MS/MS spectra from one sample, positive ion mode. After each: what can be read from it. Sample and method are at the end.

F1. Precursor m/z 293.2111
79.055 / 0.200 <C6H7+> | 81.071 / 0.310 <C6H9+> | 91.055 / 0.190 <C7H7+> | 93.070 / 0.218 <C7H9+> | 95.050 / 0.325 <C6H7O+> | 95.086 / 0.229 <C7H11+> | 105.070 / 0.210 <C8H9+> | 107.050 / 0.218 <C7H7O+> | 107.086 / 0.278 <C8H11+> | 109.102 / 0.158 <C8H13+> | 119.086 / 0.221 <C9H11+> | 121.102 / 0.174 <C9H13+> | 131.086 / 0.155 <C10H11+> | 133.101 / 0.235 <C10H13+> | 137.096 / 0.183 <C9H13O+> | 145.101 / 0.166 <C11H13+> | 147.117 / 0.187 <C11H15+> | 149.096 / 0.365 <C10H13O+> | 151.112 / 0.327 <C10H15O+> | 163.112 / 0.216 <C11H15O+> | 275.201 / 1.000 <C18H27O2+> | 293.211 / 0.667 <C18H29O3+ (precursor)>
-> Composition C18H29O3+; not identified further. Estimated probability 1.00. RT = 7.7 min

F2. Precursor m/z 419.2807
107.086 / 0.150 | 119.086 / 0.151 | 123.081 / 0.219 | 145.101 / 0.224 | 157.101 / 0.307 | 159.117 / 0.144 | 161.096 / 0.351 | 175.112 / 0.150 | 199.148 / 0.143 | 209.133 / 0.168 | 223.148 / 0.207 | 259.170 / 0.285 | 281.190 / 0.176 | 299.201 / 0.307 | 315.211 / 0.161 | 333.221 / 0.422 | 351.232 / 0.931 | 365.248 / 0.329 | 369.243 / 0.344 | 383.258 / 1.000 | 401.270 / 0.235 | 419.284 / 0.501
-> No annotation. RT = 7.8 min

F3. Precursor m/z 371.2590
95.086 / 0.067 <C7H11+> | 101.060 / 0.062 <C5H9O2+> | 105.070 / 0.044 <C8H9+> | 107.086 / 0.060 <C8H11+> | 119.086 / 0.047 <C9H11+> | 145.101 / 0.072 <C11H13+> | 157.101 / 0.070 <C12H13+> | 159.117 / 0.105 <C12H15+> | 171.117 / 0.048 <C13H15+> | 173.133 / 0.047 <C13H17+> | 183.117 / 0.051 <C14H15+> | 197.133 / 0.097 <C15H17+> | 211.148 / 0.097 <C16H19+> | 225.164 / 0.066 <C17H21+> | 252.187 / 0.102 <C19H24+•> | 253.196 / 0.056 <C19H25+> | 259.169 / 0.044 <C17H23O2+> | 311.201 / 0.086 <C21H27O2+> | 317.227 / 0.048 <C24H29+> | 335.237 / 0.174 <C24H31O+> | 353.248 / 1.000 <C24H33O2+> | 371.258 / 0.585 <C24H35O3+ (precursor)>
-> Composition C24H35O3+; not identified further. Possibly formed in the source. Estimated probability 1.00. RT = 7.5 min

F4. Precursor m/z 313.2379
79.055 / 0.131 <C6H7+> | 81.071 / 0.205 <C6H9+> | 83.086 / 0.086 <C6H11+> | 91.055 / 0.076 <C7H7+> | 93.070 / 0.253 <C7H9+> | 95.086 / 0.179 <C7H11+> | 97.102 / 0.079 <C7H13+> | 107.086 / 0.207 <C8H11+> | 109.102 / 0.117 <C8H13+> | 119.086 / 0.083 <C9H11+> | 121.102 / 0.516 <C9H13+> | 133.101 / 0.100 <C10H13+> | 135.117 / 0.343 <C10H15+> | 137.096 / 0.073 <C9H13O+> | 147.117 / 0.098 <C11H15+> | 149.133 / 0.107 <C11H17+> | 151.112 / 0.080 <C10H15O+> | 161.133 / 0.069 <C12H17+> | 241.195 / 0.070 <C18H25+> | 259.206 / 0.125 <C18H27O+> | 277.216 / 1.000 <C18H29O2+> | 295.227 / 0.224 <C18H31O3+>
-> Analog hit: FA 18:2;O3 | [M+H-H2O]+ | delta +2.0157 | +H2. Ion formula C18H33O4+. Reads as two more hydrogens (a reduced form). Treat the relationship as a lead only. RT = 7.5 min

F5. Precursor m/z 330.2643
102.055 / 0.025 | 116.071 / 0.754 <C5H10NO2+> | 270.243 / 1.000 <C16H32NO2+> | 330.264 / 0.966 <C18H36NO4+ (precursor)>
-> Composition C18H36NO4+; not identified further. Estimated probability 1.00. RT = 7.6 min.
Candidates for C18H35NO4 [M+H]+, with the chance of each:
- 3-[2-carboxyethyl(dodecyl)amino]propanoic acid, CCCCCCCCCCCCN(CCC(=O)O)CCC(=O)O, p=0.07
- CCCCCCCCCCCCNC(C(=O)O)C(C)OC(C)=O, p=0.05
- not listed, p=0.88

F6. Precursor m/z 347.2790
79.055 / 0.071 <C6H7+> | 81.071 / 0.501 <C6H9+> | 83.086 / 0.090 <C6H11+> | 93.070 / 0.117 <C7H9+> | 95.086 / 0.562 <C7H11+> | 97.102 / 0.086 <C7H13+> | 107.086 / 0.119 <C8H11+> | 109.102 / 0.385 <C8H13+> | 119.086 / 0.080 <C9H11+> | 121.102 / 0.183 <C9H13+> | 123.117 / 0.222 <C9H15+> | 133.101 / 0.097 <C10H13+> | 135.117 / 0.164 <C10H15+> | 137.133 / 0.107 <C10H17+> | 147.117 / 0.132 <C11H15+> | 149.133 / 0.084 <C11H17+> | 161.133 / 0.126 <C12H17+> | 173.133 / 0.077 <C13H17+> | 243.211 / 0.139 <C18H27+> | 261.221 / 0.350 <C18H29O+> | 279.232 / 1.000 <C18H31O2+> | 297.243 / 0.111 <C18H33O3+>
-> C19H39O5+; most likely C19H38O5 as [M+H]+. No structure assigned. Estimated probability 1.00. RT = 7.4 min.
Candidates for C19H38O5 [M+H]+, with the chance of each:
- methyl 9,10,18-trihydroxyoctadecanoate, COC(=O)CCCCCCCC(O)C(O)CCCCCCCCO, p=0.04
- 9,18-dihydroxy-10-methoxyoctadecanoic acid, COC(CCCCCCCCO)C(O)CCCCCCCC(=O)O, p=0.04
- 10,18-dihydroxy-9-methoxyoctadecanoic acid, COC(CCCCCCCC(=O)O)C(O)CCCCCCCCO, p=0.04
- not listed, p=0.88

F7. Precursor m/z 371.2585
81.071 / 0.110 <C6H9+> | 95.086 / 0.132 <C7H11+> | 97.065 / 0.089 <C6H9O+> | 107.086 / 0.096 <C8H11+> | 109.065 / 0.289 <C7H9O+> | 119.086 / 0.089 <C9H11+> | 121.101 / 0.088 <C9H13+> | 123.081 / 0.104 <C8H11O+> | 133.101 / 0.103 <C10H13+> | 145.101 / 0.108 <C11H13+> | 147.117 / 0.093 <C11H15+> | 149.096 / 0.105 <C10H13O+> | 157.101 / 0.110 <C12H13+> | 159.117 / 0.130 <C12H15+> | 171.117 / 0.092 <C13H15+> | 197.133 / 0.115 <C15H17+> | 211.148 / 0.125 <C16H19+> | 229.159 / 0.098 <C16H21O+> | 317.229 / 0.103 <C24H29+> | 335.238 / 0.499 <C24H31O+> | 353.248 / 1.000 <C24H33O2+> | 371.259 / 0.984 <C24H35O3+ (precursor)>
-> Composition C24H35O3+; not identified further. Estimated probability 1.00. RT = 7.8 min

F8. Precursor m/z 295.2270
79.055 / 0.168 <C6H7+> | 81.071 / 0.258 <C6H9+> | 83.086 / 0.148 <C6H11+> | 91.055 / 0.099 <C7H7+> | 93.070 / 0.276 <C7H9+> | 95.086 / 0.199 <C7H11+> | 107.086 / 0.220 <C8H11+> | 109.102 / 0.107 <C8H13+> | 119.086 / 0.088 <C9H11+> | 121.101 / 0.700 <C9H13+> | 133.101 / 0.131 <C10H13+> | 135.117 / 0.495 <C10H15+> | 147.117 / 0.172 <C11H15+> | 149.133 / 0.129 <C11H17+> | 151.112 / 0.163 <C10H15O+> | 159.117 / 0.084 <C12H15+> | 161.133 / 0.094 <C12H17+> | 163.112 / 0.098 <C11H15O+> | 241.195 / 0.103 <C18H25+> | 259.206 / 0.161 <C18H27O+> | 277.216 / 1.000 <C18H29O2+> | 295.227 / 0.262 <C18H31O3+ (precursor)>
-> Composition C18H31O3+; not identified further. Estimated probability 1.00. RT = 7.5 min

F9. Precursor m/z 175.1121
79.055 / 0.034 <C6H7+> | 81.071 / 0.031 <C6H9+> | 83.086 / 0.014 <C6H11+> | 85.029 / 0.032 | 91.055 / 0.077 <C7H7+> | 93.071 / 0.023 <C7H9+> | 97.065 / 0.018 <C6H9O+> | 105.071 / 0.069 <C8H9+> | 107.050 / 0.013 <C7H7O+> | 112.076 / 0.013 | 119.086 / 0.140 <C9H11+> | 129.070 / 0.053 <C10H9+> | 129.103 / 0.013 | 131.086 / 0.059 <C10H11+> | 133.065 / 0.018 <C9H9O+> | 133.102 / 0.066 <C10H13+> | 142.078 / 0.024 | 147.064 / 0.015 | 147.081 / 0.073 <C10H11O+> | 147.117 / 0.084 <C11H15+> | 157.101 / 0.265 <C12H13+> | 175.112 / 1.000 <C12H15O+ (precursor)>
-> Composition C12H15O+; not identified further. Possibly formed in the source. Estimated probability 1.00. RT = 7.4 min

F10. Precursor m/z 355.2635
81.071 / 0.083 <C6H9+> | 95.086 / 0.092 <C7H11+> | 105.070 / 0.088 <C8H9+> | 107.086 / 0.091 <C8H11+> | 109.102 / 0.097 <C8H13+> | 119.086 / 0.071 <C9H11+> | 121.102 / 0.093 <C9H13+> | 133.101 / 0.089 <C10H13+> | 135.117 / 0.072 <C10H15+> | 145.101 / 0.136 <C11H13+> | 147.117 / 0.138 <C11H15+> | 149.133 / 0.076 <C11H17+> | 159.117 / 0.156 <C12H15+> | 161.133 / 0.107 <C12H17+> | 199.148 / 0.118 <C15H19+> | 213.164 / 0.120 <C16H21+> | 215.180 / 0.107 <C16H23+> | 245.154 / 0.080 <C16H21O2+> | 309.258 / 0.252 <C23H33+> | 319.243 / 0.084 <C24H31+> | 337.252 / 0.200 <C24H33O+> | 355.264 / 1.000 <C24H35O2+ (precursor)>
-> Composition C24H35O2+; not identified further. Likely class: Steroids and steroid derivatives. Estimated probability 1.00. RT = 7.7 min

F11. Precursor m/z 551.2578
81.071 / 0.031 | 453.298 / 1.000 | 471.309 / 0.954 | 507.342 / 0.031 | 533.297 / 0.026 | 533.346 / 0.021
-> Unassigned. RT = 7.4 min

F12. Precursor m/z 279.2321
79.055 / 0.123 <C6H7+> | 81.071 / 0.990 <C6H9+> | 83.086 / 0.099 <C6H11+> | 93.071 / 0.168 <C7H9+> | 95.086 / 1.000 <C7H11+> | 107.086 / 0.172 <C8H11+> | 109.102 / 0.454 <C8H13+> | 121.102 / 0.195 <C9H13+> | 123.117 / 0.242 <C9H15+> | 131.086 / 0.090 <C10H11+> | 133.102 / 0.087 <C10H13+> | 135.117 / 0.178 <C10H15+> | 137.133 / 0.160 <C10H17+> | 147.117 / 0.112 <C11H15+> | 149.133 / 0.111 <C11H17+> | 159.117 / 0.106 | 161.133 / 0.080 <C12H17+> | 173.133 / 0.120 | 219.057 / 0.096 | 243.211 / 0.105 <C18H27+> | 261.222 / 0.236 <C18H29O+> | 279.231 / 0.770 <C18H31O2+ (precursor)>
-> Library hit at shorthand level: FA 18:3 | C18H30O2 | [M+H]+. Double-bond position and branching are not determined. Possibly an in-source product of F6. RT = 7.5 min

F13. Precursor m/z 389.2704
81.071 / 0.149 <C6H9+> | 93.070 / 0.113 <C7H9+> | 95.086 / 0.198 <C7H11+> | 105.070 / 0.128 <C8H9+> | 107.086 / 0.145 <C8H11+> | 119.086 / 0.112 <C9H11+> | 121.101 / 0.147 <C9H13+> | 133.102 / 0.145 <C10H13+> | 135.117 / 0.156 <C10H15+> | 145.101 / 0.155 <C11H13+> | 147.117 / 0.186 <C11H15+> | 157.101 / 0.186 <C12H13+> | 159.117 / 0.237 <C12H15+> | 161.133 / 0.108 <C12H17+> | 175.112 / 0.133 <C12H15O+> | 230.118 / 0.275 | 317.226 / 0.115 <C24H29+> | 335.237 / 0.493 <C24H31O+> | 343.264 / 0.133 <C23H35O2+> | 353.248 / 1.000 <C24H33O2+> | 371.258 / 0.566 <C24H35O3+> | 389.270 / 0.444 <C24H37O4+ (precursor)>
-> Composition C24H37O4+; not identified further. Estimated probability 1.00. RT = 7.4 min

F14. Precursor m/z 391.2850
81.071 / 0.092 <C6H9+> | 95.086 / 0.096 <C7H11+> | 105.070 / 0.105 <C8H9+> | 107.086 / 0.110 <C8H11+> | 119.086 / 0.105 <C9H11+> | 121.102 / 0.104 <C9H13+> | 133.101 / 0.143 <C10H13+> | 135.117 / 0.117 <C10H15+> | 145.101 / 0.146 <C11H13+> | 147.117 / 0.200 <C11H15+> | 159.117 / 0.240 <C12H15+> | 161.133 / 0.167 <C12H17+> | 173.133 / 0.129 <C13H17+> | 199.148 / 0.125 <C15H19+> | 213.164 / 0.118 <C16H21+> | 309.257 / 0.099 <C23H33+> | 319.242 / 0.134 <C24H31+> | 327.268 / 0.117 <C23H35O+> | 337.253 / 0.360 <C24H33O+> | 355.263 / 1.000 <C24H35O2+> | 373.274 / 0.258 <C24H37O3+> | 391.284 / 0.296 <C24H39O4+ (precursor)>
-> C24H39O4+; most likely C24H38O4 as [M+H]+. No structure assigned. Likely class: Steroids and steroid derivatives. Estimated probability 0.80. RT = 7.8 min.
Candidates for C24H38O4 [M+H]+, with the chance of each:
- CC(CCC(=O)O)C1CCC2C3CC(=O)C4CC(O)CCC4(C)C3CCC12C, p=0.09
- 3beta,7beta-Dihydroxychol-5-en-24-oic Acid, CC(CCC(=O)O)C1CCC2C3C(O)C=C4CC(O)CCC4(C)C3CCC12C, p=0.05
- not listed, p=0.86

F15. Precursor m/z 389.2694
81.071 / 0.086 <C6H9+> | 95.086 / 0.132 <C7H11+> | 97.065 / 0.091 <C6H9O+> | 105.070 / 0.085 <C8H9+> | 107.086 / 0.111 <C8H11+> | 109.065 / 0.079 <C7H9O+> | 119.086 / 0.086 <C9H11+> | 121.102 / 0.088 <C9H13+> | 145.101 / 0.117 <C11H13+> | 147.117 / 0.092 <C11H15+> | 157.101 / 0.100 <C12H13+> | 159.117 / 0.122 <C12H15+> | 175.112 / 0.089 <C12H15O+> | 197.133 / 0.082 <C15H17+> | 211.148 / 0.087 <C16H19+> | 243.138 / 0.124 <C16H19O2+> | 307.242 / 0.177 <C23H31+> | 317.227 / 0.104 <C24H29+> | 335.237 / 0.348 <C24H31O+> | 353.248 / 1.000 <C24H33O2+> | 371.258 / 0.612 <C24H35O3+> | 389.270 / 0.423 <C24H37O4+ (precursor)>
-> Composition C24H37O4+; not identified further. Likely class: Steroids and steroid derivatives. Estimated probability 1.00. RT = 7.5 min

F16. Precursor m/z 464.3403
81.071 / 0.082 <C6H9+> | 95.086 / 0.101 <C7H11+> | 97.102 / 0.103 <C7H13+> | 109.102 / 0.077 <C8H13+> | 173.096 / 0.101 <C12H13O+> | 209.133 / 0.470 <C16H17+> | 241.195 / 0.183 <C18H25+> | 249.164 / 0.097 <C19H21+> | 251.180 / 0.090 <C19H23+> | 267.174 / 0.529 | 268.182 / 0.136 | 269.190 / 0.194 | 285.185 / 0.102 | 305.187 / 0.074 | 347.273 / 0.092 <C26H35+> | 351.232 / 0.218 <C24H31O2+> | 365.284 / 0.169 <C26H37O+> | 375.268 / 0.173 <C27H35O+> | 393.279 / 1.000 <C27H37O2+> | 411.290 / 0.664 <C27H39O3+> | 429.301 / 0.094 <C27H41O4+> | 464.339 / 0.190 <C27H46NO5+ (precursor)>
-> Best ion formula, uncertain: C27H46NO5+. Estimated probability 0.70. RT = 7.7 min

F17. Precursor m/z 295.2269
79.055 / 0.084 <C6H7+> | 81.071 / 0.192 <C6H9+> | 83.086 / 0.086 <C6H11+> | 93.070 / 0.149 <C7H9+> | 95.086 / 0.150 <C7H11+> | 97.102 / 0.081 <C7H13+> | 99.081 / 0.080 <C6H11O+> | 107.086 / 0.120 <C8H11+> | 109.102 / 0.098 <C8H13+> | 119.086 / 0.092 <C9H11+> | 121.102 / 0.165 <C9H13+> | 123.044 / 1.000 <C7H7O2+> | 125.096 / 0.079 <C8H13O+> | 133.101 / 0.087 <C10H13+> | 135.117 / 0.128 <C10H15+> | 137.096 / 0.089 <C9H13O+> | 147.117 / 0.081 <C11H15+> | 151.112 / 0.091 <C10H15O+> | 163.076 / 0.123 | 277.179 / 0.547 | 277.216 / 0.385 <C18H29O2+> | 295.226 / 0.251 <C18H31O3+ (precursor)>
-> Composition C18H31O3+; not identified further. Estimated probability 0.99. RT = 7.6 min

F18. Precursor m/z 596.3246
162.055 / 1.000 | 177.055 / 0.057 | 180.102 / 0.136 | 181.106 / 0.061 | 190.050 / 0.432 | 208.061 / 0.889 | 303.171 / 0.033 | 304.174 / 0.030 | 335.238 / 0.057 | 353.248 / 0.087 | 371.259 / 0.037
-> No confident match or formula. RT = 7.8 min

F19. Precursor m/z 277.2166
79.055 / 0.237 <C6H7+> | 81.071 / 0.275 <C6H9+> | 83.086 / 0.096 <C6H11+> | 91.055 / 0.119 <C7H7+> | 93.071 / 0.433 <C7H9+> | 95.086 / 0.253 <C7H11+> | 105.070 / 0.115 <C8H9+> | 107.086 / 0.311 <C8H11+> | 109.102 / 0.126 <C8H13+> | 119.086 / 0.141 <C9H11+> | 121.102 / 0.319 <C9H13+> | 123.044 / 0.299 <C7H7O2+> | 133.101 / 0.150 <C10H13+> | 135.117 / 0.345 <C10H15+> | 147.117 / 0.126 <C11H15+> | 149.133 / 0.203 <C11H17+> | 161.133 / 0.128 <C12H17+> | 163.112 / 0.109 <C11H15O+> | 163.148 / 0.086 <C12H19+> | 245.157 / 0.256 | 259.206 / 0.150 <C18H27O+> | 277.216 / 1.000 <C18H29O2+ (precursor)>
-> Composition C18H29O2+; not identified further. Estimated probability 1.00. RT = 7.6 min

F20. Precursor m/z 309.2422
79.055 / 0.270 <C6H7+> | 81.071 / 0.392 <C6H9+> | 85.102 / 0.188 <C6H13+> | 93.071 / 0.410 <C7H9+> | 95.086 / 0.313 <C7H11+> | 97.102 / 0.268 <C7H13+> | 99.081 / 0.530 <C6H11O+> | 107.086 / 0.362 <C8H11+> | 109.102 / 0.246 <C8H13+> | 119.086 / 0.209 <C9H11+> | 121.102 / 0.262 <C9H13+> | 125.096 / 0.344 <C8H13O+> | 133.101 / 0.187 <C10H13+> | 135.117 / 0.276 <C10H15+> | 145.102 / 0.189 <C11H13+> | 147.117 / 0.190 <C11H15+> | 151.112 / 0.385 <C10H15O+> | 161.133 / 0.246 <C12H17+> | 163.112 / 0.223 <C11H15O+> | 165.128 / 0.224 <C11H17O+> | 179.143 / 0.185 <C12H19O+> | 277.216 / 1.000 <C18H29O2+>
-> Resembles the [M+H]+ spectrum of FA 18:3;O (m/z 295.2268); the precursor differs by +CH2. So [M+H]+ of C19H32O3. The scaffold is a hypothesis. RT = 7.5 min

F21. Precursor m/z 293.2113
79.055 / 0.170 <C6H7+> | 81.071 / 0.589 <C6H9+> | 93.071 / 0.234 <C7H9+> | 95.050 / 0.445 <C6H7O+> | 95.086 / 0.533 <C7H11+> | 105.070 / 0.172 <C8H9+> | 107.086 / 0.229 <C8H11+> | 109.065 / 0.144 <C7H9O+> | 109.102 / 0.238 <C8H13+> | 119.086 / 0.157 <C9H11+> | 121.102 / 0.196 <C9H13+> | 131.086 / 0.143 <C10H11+> | 133.101 / 0.196 <C10H13+> | 145.101 / 0.158 <C11H13+> | 149.096 / 0.184 <C10H13O+> | 151.112 / 0.761 <C10H15O+> | 159.117 / 0.168 <C12H15+> | 163.112 / 0.232 <C11H15O+> | 177.128 / 0.185 <C12H17O+> | 223.133 / 0.205 <C13H19O3+> | 275.201 / 0.547 <C18H27O2+> | 293.212 / 1.000 <C18H29O3+ (precursor)>
-> Composition C18H29O3+; not identified further. Estimated probability 1.00. RT = 7.7 min

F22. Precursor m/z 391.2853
95.086 / 0.114 <C7H11+> | 105.070 / 0.092 <C8H9+> | 107.086 / 0.137 <C8H11+> | 109.102 / 0.096 <C8H13+> | 121.101 / 0.132 <C9H13+> | 133.101 / 0.122 <C10H13+> | 135.117 / 0.106 <C10H15+> | 145.101 / 0.149 <C11H13+> | 147.117 / 0.243 <C11H15+> | 149.132 / 0.112 <C11H17+> | 159.117 / 0.134 <C12H15+> | 161.132 / 0.256 <C12H17+> | 199.148 / 0.146 <C15H19+> | 201.164 / 0.152 <C15H21+> | 213.164 / 0.142 <C16H21+> | 215.179 / 0.248 <C16H23+> | 309.257 / 0.504 <C23H33+> | 319.242 / 0.145 <C24H31+> | 327.268 / 0.558 <C23H35O+> | 337.252 / 0.367 <C24H33O+> | 355.263 / 1.000 <C24H35O2+> | 373.273 / 0.464 <C24H37O3+>
-> [M+H]+, C24H38O4, CC(CCC(=O)O)C1CCC2C3CCC4CC(O)CCC4(C)C3CC(=O)C12C, 12-Ketolithocholic acid [level 2]. RT = 7.7 min

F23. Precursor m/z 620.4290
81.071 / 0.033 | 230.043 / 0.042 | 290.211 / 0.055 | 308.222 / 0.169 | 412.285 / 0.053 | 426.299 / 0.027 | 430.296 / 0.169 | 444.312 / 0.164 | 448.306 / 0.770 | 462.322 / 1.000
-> Unknown. RT = 7.6 min

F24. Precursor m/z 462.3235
90.056 / 0.059 | 95.086 / 0.038 <C7H11+> | 145.101 / 0.190 <C11H13+> | 147.117 / 0.041 <C11H15+> | 149.133 / 0.074 <C11H17+> | 150.128 / 0.044 | 159.117 / 0.039 <C12H15+> | 161.133 / 0.035 <C12H17+> | 199.148 / 0.054 <C15H19+> | 201.164 / 0.046 <C15H21+> | 213.164 / 0.041 <C16H21+> | 215.180 / 0.049 <C16H23+> | 272.201 / 0.086 <C18H26NO+> | 290.212 / 1.000 | 309.258 / 0.482 <C23H33+> | 319.242 / 0.059 <C24H31+> | 337.253 / 0.135 <C24H33O+> | 355.263 / 0.262 <C24H35O2+> | 373.275 / 0.082 <C24H37O3+> | 426.304 / 0.037 | 444.313 / 0.153 <C27H42NO4+> | 462.322 / 0.312 <C27H44NO5+ (precursor)>
-> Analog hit: methyl (3alpha)-3-hydroxy-12-oxocholan-24-oate | COC(=O)CCC(C)C1CCC2C3CCC4CC(O)CCC4(C)C3CC(=O)C12C | [M+H]+ | delta +57.0215 | +C2H3NO. Likely C27H43NO5, observed as [M+H]+. Treat the relationship as a lead only. RT = 7.4 min

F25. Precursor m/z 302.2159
81.071 / 0.382 <C6H9+> | 83.086 / 0.164 <C6H11+> | 91.055 / 0.052 <C7H7+> | 93.070 / 0.068 <C7H9+> | 95.086 / 0.394 <C7H11+> | 97.102 / 0.114 <C7H13+> | 105.071 / 0.047 <C8H9+> | 107.086 / 0.083 <C8H11+> | 109.102 / 0.341 <C8H13+> | 119.086 / 0.098 <C9H11+> | 121.102 / 0.060 <C9H13+> | 123.081 / 0.049 <C8H11O+> | 123.117 / 0.136 <C9H15+> | 133.102 / 0.169 <C10H13+> | 137.096 / 0.068 <C9H13O+> | 147.117 / 0.094 <C11H15+> | 151.112 / 0.054 <C10H15O+> | 163.148 / 0.089 <C12H19+> | 165.164 / 1.000 <C12H21+> | 189.164 / 0.426 <C14H21+> | 207.175 / 0.214 <C14H23O+> | 285.189 / 0.590 <C16H29O2S+>
-> Composition C16H32NO2S+; not identified further. Estimated probability 0.97. RT = 7.6 min

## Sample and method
Organism or sample type: Mus musculus
Instrument: Q Exactive
Study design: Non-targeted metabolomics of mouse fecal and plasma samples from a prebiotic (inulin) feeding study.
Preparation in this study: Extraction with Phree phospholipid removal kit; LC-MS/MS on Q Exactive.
Treatment: inulin prebiotic
Material: feces
Extract: Phree phospholipid removal kit
Dataset: Plasma and Fecal Samples
